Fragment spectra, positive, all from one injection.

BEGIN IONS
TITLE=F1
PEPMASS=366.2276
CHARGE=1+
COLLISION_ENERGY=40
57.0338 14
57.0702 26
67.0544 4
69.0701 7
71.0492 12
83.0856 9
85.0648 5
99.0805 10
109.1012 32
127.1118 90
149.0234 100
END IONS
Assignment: The ion is C20H32NO5+. Class: Benzene and substituted derivatives. (p = 0.97). Retention 3.0 min.
Annotated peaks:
- 57.0338 C3H5O+
- 57.0702 C4H9+
- 67.0544 C5H7+
- 69.0701 C5H9+
- 71.0492 C4H7O+
- 83.0856 C6H11+
- 85.0648 C5H9O+
- 99.0805 C6H11O+
- 109.1012 C8H13+
- 127.1118 C8H15O+
- 149.0234 C8H5O3+

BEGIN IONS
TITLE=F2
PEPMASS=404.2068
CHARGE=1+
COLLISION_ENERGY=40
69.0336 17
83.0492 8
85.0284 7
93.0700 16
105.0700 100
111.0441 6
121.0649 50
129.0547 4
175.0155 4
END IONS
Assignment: C22H30NO6+; most likely C22H26O6 as [M+NH4]+. No structure assigned. (p = 0.98). Retention 3.2 min.
Annotated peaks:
- 69.0336 C4H5O+
- 83.0492 C5H7O+
- 85.0284 C4H5O2+
- 93.0700 C7H9+
- 105.0700 C8H9+
- 111.0441 C6H7O2+
- 121.0649 C8H9O+
- 129.0547 C6H9O3+
Ranked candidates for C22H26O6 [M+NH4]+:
- Cc1ccc(C2OC3COC(c4ccc(C)cc4)OC3C(C(O)CO)O2)cc1 (0.41)
- Cc1ccc(C2OCC(C(O)C(O)C3COC(c4ccc(C)cc4)O3)O2)cc1 (0.09)
- Cc1ccccc1C1OC2COC(c3ccccc3C)OC2C(C(O)CO)O1 (0.04)
- Cc1ccc(C2OCC(C3OC(c4ccc(C)cc4)OC3C(O)CO)O2)cc1 (0.03)
- none of these (0.43)

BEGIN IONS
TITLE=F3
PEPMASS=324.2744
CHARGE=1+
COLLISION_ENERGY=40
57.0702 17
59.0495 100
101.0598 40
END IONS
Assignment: C16H38NO5+; most likely C16H34O5 as [M+NH4]+. No structure assigned. (p = 0.92). Retention 3.2 min.
Annotated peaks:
- 57.0702 C4H9+
- 59.0495 C3H7O+
- 101.0598 C5H9O2+
Ranked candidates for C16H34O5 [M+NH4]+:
- CCCCOCC(C)OCC(C)OCC(C)OCC(C)O (0.30)
- 3-[3-[3-(3-butoxypropoxy)propoxy]propoxy]propan-1-ol, CCCCOCCCOCCCOCCCOCCCO (0.21)
- 2-[2-[2-(2-butoxypropoxy)propoxy]propoxy]propan-1-ol, CCCCOC(C)COC(C)COC(C)COC(C)CO (0.07)
- none of these (0.42)

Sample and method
Sample origin: Mus musculus
MS platform: Thermo Q Exactive Plus Orbitrap
Treatment: untreated
Material: bone marrow-derived macrophages
Genotype: wild type
Sample: chromatography: HILIC; XBridge Amide (100 x 4.6mm, 3.5um)
Title: Apolipoprotein E suppresses hyperlipidemia-driven hematopoiesis & inflammation by controlling mitochondrial metabolism
Accession: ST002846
